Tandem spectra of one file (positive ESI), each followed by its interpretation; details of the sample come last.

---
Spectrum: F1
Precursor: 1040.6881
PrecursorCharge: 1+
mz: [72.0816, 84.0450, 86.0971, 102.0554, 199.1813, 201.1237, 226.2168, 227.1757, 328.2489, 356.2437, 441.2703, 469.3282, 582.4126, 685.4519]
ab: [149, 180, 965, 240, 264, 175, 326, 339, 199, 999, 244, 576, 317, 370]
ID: The ion is C52H94N7O14+. Observed at 1024 s.

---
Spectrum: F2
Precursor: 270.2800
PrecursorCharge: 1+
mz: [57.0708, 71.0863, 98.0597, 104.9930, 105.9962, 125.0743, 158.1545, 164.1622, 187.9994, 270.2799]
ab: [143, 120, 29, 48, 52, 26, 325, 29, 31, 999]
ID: Ion C17H36NO+, likely [M+H]+ of C17H35NO; structure open. Observed at 995 s.
Ranked candidates for C17H35NO [M+H]+: N,N-bis(2-ethylhexyl)formamide, CCCCC(CC)CN(C=O)CC(CC)CCCC (28%); N,N-dioctylformamide, CCCCCCCCN(C=O)CCCCCCCC (6%); N-octylnonanamide, CCCCCCCCNC(=O)CCCCCCCC (4%); other (62%)

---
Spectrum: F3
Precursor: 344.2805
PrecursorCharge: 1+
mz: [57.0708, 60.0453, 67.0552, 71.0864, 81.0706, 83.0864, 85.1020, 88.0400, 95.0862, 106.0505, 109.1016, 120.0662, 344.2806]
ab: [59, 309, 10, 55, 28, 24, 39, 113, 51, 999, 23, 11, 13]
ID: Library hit: Ser-C16:0; C19H37NO4; [M+H]+; CCCCCCCCCCCCCCCC(=O)NC(CO)C(=O)O. Chain, branch and double-bond positions are not determined. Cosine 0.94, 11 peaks. Observed at 1007 s.

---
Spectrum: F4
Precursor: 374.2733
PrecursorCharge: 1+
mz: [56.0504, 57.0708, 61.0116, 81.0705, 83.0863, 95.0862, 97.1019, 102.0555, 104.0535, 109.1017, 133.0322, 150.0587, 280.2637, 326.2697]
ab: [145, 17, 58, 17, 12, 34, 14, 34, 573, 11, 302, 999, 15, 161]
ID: Ion C20H40NO3S+, likely [M+H]+ of C20H39NO3S; structure open. Observed at 1009 s.

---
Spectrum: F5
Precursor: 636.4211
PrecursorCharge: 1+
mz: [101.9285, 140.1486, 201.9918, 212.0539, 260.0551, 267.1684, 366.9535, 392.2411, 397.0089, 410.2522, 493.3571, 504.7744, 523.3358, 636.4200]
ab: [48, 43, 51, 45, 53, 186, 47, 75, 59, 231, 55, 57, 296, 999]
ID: Ion C32H59N3NaO8+, likely [M+Na]+ of C32H59N3O8; structure open. Observed at 994 s.

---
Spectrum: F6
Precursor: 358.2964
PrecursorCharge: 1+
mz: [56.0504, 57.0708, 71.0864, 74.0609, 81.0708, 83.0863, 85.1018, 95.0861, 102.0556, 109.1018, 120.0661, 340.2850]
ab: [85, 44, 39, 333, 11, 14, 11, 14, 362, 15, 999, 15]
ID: Thr-C16:0, C20H39NO4, [M+H]+, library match (level 2). SMILES CCCCCCCCCCCCCCCC(=O)NC(C(=O)O)C(C)O Ambiguous: CCCCCCCCCCCCCCCC(=O)NC(CCO)C(=O)O fits too. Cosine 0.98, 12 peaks. Observed at 1014 s.

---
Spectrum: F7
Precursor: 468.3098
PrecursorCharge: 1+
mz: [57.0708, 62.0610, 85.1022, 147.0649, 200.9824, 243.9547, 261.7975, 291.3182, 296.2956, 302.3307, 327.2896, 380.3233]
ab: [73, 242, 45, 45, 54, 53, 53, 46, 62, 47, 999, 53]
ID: Level 3: LPE 17:0 | C22H46NO7P | [M+H]+. The spectrum gives chain length, not branching or attachment site. Observed at 1000 s.

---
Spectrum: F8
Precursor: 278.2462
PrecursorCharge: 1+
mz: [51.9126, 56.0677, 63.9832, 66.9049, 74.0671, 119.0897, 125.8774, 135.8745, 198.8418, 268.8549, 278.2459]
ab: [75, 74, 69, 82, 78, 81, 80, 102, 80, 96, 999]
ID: Not annotated. Observed at 1004 s.

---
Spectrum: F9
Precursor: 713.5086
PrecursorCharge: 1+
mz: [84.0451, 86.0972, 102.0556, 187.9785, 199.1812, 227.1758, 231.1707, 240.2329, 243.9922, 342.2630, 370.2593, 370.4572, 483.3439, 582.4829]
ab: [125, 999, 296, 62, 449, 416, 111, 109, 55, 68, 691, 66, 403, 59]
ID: Ion C37H69N4O9+, likely [M+H]+ of C37H68N4O9; structure open. Observed at 1007 s.
Ranked candidates for C37H68N4O9 [M+H]+: Gageotetrin C, CCC(C)CC(C)CCCCC(O)CC(=O)NC(CCC(=O)O)C(=O)NC(CC(C)C)C(=O)NC(CC(C)C)C(=O)NC(CC(C)C)C(=O)O (6%); CCC(C)CC(C)CCCCCC(O)CC(=O)NC(CCC(=O)O)C(=O)NC(CC(C)C)C(=O)NC(CC(C)C)C(=O)NC(C(=O)O)C(C)C (in silico) (4%); CCC(C)CCCCCCCCC(O)CC(=O)NC(CCC(=O)O)C(=O)NC(CC(C)C)C(=O)NC(CC(C)C)C(=O)NC(C(=O)O)C(C)C (in silico) (3%); other (87%)

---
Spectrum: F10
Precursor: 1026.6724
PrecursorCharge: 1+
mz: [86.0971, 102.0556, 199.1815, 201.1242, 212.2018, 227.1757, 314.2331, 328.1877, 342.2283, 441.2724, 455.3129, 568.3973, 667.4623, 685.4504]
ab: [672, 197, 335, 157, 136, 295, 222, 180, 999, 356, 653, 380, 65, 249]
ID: The ion is C51H92N7O14+. Likely class: Carboxylic acids and derivatives. Observed at 1007 s.

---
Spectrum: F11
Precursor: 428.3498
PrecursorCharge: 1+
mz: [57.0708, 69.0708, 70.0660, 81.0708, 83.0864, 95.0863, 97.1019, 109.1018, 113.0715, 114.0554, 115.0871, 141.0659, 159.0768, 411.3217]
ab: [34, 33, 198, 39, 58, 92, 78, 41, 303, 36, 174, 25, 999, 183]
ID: Ion C23H46N3O4+, likely [M+H]+ of C23H45N3O4; structure open. Likely class: Carboxylic acids and derivatives. Observed at 1005 s.

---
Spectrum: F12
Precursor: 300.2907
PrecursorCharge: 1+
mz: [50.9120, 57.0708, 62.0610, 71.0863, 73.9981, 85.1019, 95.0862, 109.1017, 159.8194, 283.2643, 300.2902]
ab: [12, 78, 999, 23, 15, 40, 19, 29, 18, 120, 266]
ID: Neutral formula C18H37NO2 ([M+H]+); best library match Palmitoylethanolamide, SMILES CCCCCCCCCCCCCCCC(=O)NCCO. Branching and double-bond position are not determined by this spectrum. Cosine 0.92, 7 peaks. Observed at 1000 s.

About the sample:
Organism or sample type: Bacillus amyloliquefaciens
Acquired on: Q Exactive
Preparation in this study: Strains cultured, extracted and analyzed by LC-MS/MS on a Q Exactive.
Strain: GZYCT-4
Title: Tiny Earth JGI strains Batch 1
Tags: Tiny Earth, JGI, Antibiotic Discovery
